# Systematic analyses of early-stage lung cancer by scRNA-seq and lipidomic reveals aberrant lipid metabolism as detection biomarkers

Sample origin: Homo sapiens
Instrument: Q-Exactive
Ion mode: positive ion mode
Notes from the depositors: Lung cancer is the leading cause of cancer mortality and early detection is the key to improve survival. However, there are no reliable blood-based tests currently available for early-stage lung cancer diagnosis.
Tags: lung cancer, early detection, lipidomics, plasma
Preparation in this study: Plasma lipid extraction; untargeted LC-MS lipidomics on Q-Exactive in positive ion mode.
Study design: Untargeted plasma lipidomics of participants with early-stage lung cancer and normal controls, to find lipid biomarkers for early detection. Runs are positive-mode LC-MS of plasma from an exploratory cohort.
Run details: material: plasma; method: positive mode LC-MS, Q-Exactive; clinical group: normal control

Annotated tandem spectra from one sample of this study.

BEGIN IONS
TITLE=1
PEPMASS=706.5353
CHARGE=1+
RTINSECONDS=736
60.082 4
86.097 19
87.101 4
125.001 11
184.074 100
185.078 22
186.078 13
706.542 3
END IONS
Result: Fragments are those of a phosphatidylcholine. Mass fits PC 30:0, C38H76NO8P, as [M+H]+.
Fragment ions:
706.542 C38H77NO8P+ (precursor)
125.001 C2H6O4P+
86.097 C5H12N+

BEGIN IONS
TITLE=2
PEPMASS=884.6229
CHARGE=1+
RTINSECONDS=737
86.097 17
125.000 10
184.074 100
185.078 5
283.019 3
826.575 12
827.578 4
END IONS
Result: Lipid: PC 44:9 (C52H86NO8P, [M+H]+).
Fragment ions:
826.575 C49H81NO7P+
125.000 C2H6O4P+
86.097 C5H12N+

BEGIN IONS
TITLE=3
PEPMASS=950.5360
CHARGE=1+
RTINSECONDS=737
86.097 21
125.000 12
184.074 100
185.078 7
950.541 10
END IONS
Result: Unknown.

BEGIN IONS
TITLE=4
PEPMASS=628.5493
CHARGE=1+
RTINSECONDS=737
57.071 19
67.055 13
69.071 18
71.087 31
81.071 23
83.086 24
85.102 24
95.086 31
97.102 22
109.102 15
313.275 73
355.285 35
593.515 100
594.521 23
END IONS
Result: Ion formula probably C37H74NO6+.
Fragment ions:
593.515 C37H69O5+
355.285 C21H39O4+
313.275 C19H37O3+
109.102 C8H13+
97.102 C7H13+
95.086 C7H11+
85.102 C6H13+
83.086 C6H11+
81.071 C6H9+
71.087 C5H11+
69.071 C5H9+
67.055 C5H7+
57.071 C4H9+

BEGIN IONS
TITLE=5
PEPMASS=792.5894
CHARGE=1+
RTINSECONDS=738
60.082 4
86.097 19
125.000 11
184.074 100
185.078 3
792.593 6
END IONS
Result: Lipid: PC O-38:6 (C46H82NO7P, [M+H]+). Only the total of carbons and double bonds is known.
Fragment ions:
792.593 C46H83NO7P+ (precursor)
125.000 C2H6O4P+
86.097 C5H12N+

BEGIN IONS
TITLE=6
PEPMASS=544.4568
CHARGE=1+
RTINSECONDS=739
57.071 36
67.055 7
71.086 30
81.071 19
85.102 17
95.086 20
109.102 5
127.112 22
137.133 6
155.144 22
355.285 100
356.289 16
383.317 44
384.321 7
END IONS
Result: C31H62NO6+; most likely C31H58O6 as [M+NH4]+. No structure assigned. Likely class: Glycerolipids.
Fragment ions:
383.317 C23H43O4+
355.285 C21H39O4+
155.144 C10H19O+
137.133 C10H17+
127.112 C8H15O+
109.102 C8H13+
95.086 C7H11+
85.102 C6H13+
81.071 C6H9+
71.086 C5H11+
67.055 C5H7+
57.071 C4H9+

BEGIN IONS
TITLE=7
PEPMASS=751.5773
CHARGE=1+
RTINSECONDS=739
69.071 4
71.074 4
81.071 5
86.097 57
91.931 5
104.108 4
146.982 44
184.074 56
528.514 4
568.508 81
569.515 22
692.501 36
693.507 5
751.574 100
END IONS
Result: C41H81N2NaO6P+; most likely C41H81N2O6P as [M+Na]+. No structure assigned. Likely class: Sphingolipids.
Fragment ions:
751.574 C41H81N2NaO6P+ (precursor)
692.501 C38H72NNaO6P+
104.108 C5H14NO+
86.097 C5H12N+
81.071 C6H9+
69.071 C5H9+

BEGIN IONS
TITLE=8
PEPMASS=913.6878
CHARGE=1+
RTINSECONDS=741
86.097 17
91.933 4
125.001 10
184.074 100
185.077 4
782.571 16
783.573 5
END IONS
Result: Unassigned.

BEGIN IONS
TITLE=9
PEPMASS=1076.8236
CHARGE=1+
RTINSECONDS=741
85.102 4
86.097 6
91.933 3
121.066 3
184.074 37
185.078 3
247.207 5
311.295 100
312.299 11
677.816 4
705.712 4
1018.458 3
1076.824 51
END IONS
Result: Not annotated.

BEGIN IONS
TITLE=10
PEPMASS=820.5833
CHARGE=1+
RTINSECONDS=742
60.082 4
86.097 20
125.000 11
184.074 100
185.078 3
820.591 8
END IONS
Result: Ion formula C47H83NO8P+; adduct and structure open.
Fragment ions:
820.591 C47H83NO8P+ (precursor)
125.000 C2H6O4P+
86.097 C5H12N+

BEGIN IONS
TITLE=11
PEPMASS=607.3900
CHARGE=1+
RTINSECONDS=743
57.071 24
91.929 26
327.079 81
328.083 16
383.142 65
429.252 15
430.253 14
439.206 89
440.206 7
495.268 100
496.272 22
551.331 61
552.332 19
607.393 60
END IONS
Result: C38H56O4P+; most likely C38H55O4P as [M+H]+. No structure assigned.
Fragment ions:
607.393 C38H56O4P+ (precursor)
551.331 C34H48O4P+
495.268 C30H40O4P+
439.206 C26H32O4P+
383.142 C22H24O4P+
327.079 C18H16O4P+
57.071 C4H9+
Structure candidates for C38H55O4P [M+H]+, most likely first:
CC(C)(C)c1ccc(OP(=O)(Oc2ccc(C(C)(C)C)cc2C(C)(C)C)Oc2ccc(C(C)(C)C)cc2C(C)(C)C)cc1 (in silico): 0.15
(2-tert-butylphenyl) bis(2,4-ditert-butylphenyl) phosphate, CC(C)(C)c1ccc(OP(=O)(Oc2ccccc2C(C)(C)C)Oc2ccc(C(C)(C)C)cc2C(C)(C)C)c(C(C)(C)C)c1: 0.14
something else: 0.71

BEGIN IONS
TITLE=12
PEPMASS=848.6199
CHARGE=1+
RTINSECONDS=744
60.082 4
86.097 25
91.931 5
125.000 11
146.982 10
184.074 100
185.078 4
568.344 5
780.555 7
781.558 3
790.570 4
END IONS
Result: C49H87NO8P+; most likely C49H86NO8P as [M+H]+. No structure assigned. Likely class: Glycerophospholipids.
Fragment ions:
780.555 C44H79NO8P+
568.344 C30H51NO7P+
125.000 C2H6O4P+
86.097 C5H12N+

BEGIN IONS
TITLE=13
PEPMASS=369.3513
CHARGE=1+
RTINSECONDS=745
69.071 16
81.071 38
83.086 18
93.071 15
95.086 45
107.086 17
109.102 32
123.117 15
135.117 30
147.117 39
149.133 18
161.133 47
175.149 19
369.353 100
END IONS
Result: Ion formula C27H45+; adduct and structure open. Likely class: Steroids and steroid derivatives.
Fragment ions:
369.353 C27H45+ (precursor)
175.149 C13H19+
161.133 C12H17+
149.133 C11H17+
147.117 C11H15+
135.117 C10H15+
123.117 C9H15+
109.102 C8H13+
107.086 C8H11+
95.086 C7H11+
93.071 C7H9+
83.086 C6H11+
81.071 C6H9+
69.071 C5H9+

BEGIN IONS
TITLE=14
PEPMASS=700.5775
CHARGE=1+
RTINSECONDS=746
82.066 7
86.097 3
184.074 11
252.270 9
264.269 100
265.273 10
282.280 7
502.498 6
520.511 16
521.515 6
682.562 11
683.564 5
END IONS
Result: Head-group and chain ions give hexosylceramide: HexCer 18:1;O2/16:0, C40H77NO8, [M+H]+.
Fragment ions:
682.562 C40H76NO7+
520.511 C34H66NO2+
502.498 C34H64NO+
282.280 C18H36NO+
264.269 C18H34N+
252.270 C17H34N+
82.066 C5H8N+

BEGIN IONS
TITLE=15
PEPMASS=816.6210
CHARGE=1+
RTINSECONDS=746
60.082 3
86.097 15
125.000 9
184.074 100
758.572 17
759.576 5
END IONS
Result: Not annotated.

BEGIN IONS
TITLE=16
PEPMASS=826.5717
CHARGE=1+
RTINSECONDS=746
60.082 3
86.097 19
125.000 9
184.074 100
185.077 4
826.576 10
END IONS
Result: Not annotated.

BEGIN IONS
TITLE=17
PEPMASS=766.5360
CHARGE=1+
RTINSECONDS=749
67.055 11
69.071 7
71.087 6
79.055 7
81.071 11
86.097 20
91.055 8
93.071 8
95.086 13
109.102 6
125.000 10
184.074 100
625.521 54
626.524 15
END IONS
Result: Ion formula C43H77NO8P+; adduct and structure open. Likely class: Glycerophospholipids.
Fragment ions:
125.000 C2H6O4P+
109.102 C8H13+
95.086 C7H11+
93.071 C7H9+
91.055 C7H7+
86.097 C5H12N+
81.071 C6H9+
79.055 C6H7+
71.087 C5H11+
69.071 C5H9+
67.055 C5H7+

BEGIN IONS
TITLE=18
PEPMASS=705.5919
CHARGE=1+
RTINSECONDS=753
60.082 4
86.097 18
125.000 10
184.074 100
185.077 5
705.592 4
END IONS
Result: Lipid: SM 34:0;O2 (C39H81N2O6P, [M+H]+).
Fragment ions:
705.592 C39H82N2O6P+ (precursor)
86.097 C5H12N+

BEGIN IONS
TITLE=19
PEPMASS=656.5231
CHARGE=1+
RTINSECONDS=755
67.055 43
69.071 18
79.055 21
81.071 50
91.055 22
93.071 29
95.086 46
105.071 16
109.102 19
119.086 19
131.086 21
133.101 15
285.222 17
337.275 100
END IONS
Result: [M+NH4]+ of DG 18:2_20:5, C41H66O5 (rule-based lipid annotation).
Fragment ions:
337.275 C21H37O3+
285.222 C20H29O+
133.101 C10H13+
131.086 C10H11+
119.086 C9H11+
109.102 C8H13+
105.071 C8H9+
95.086 C7H11+
93.071 C7H9+
91.055 C7H7+
81.071 C6H9+
79.055 C6H7+
69.071 C5H9+
67.055 C5H7+

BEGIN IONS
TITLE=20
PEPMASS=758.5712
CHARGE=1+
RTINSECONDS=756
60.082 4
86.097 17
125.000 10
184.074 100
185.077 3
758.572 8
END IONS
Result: Fragments are those of a phosphatidylcholine. Mass fits PC 34:2, C42H80NO8P, as [M+H]+.
Fragment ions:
758.572 C42H81NO8P+ (precursor)
125.000 C2H6O4P+
86.097 C5H12N+
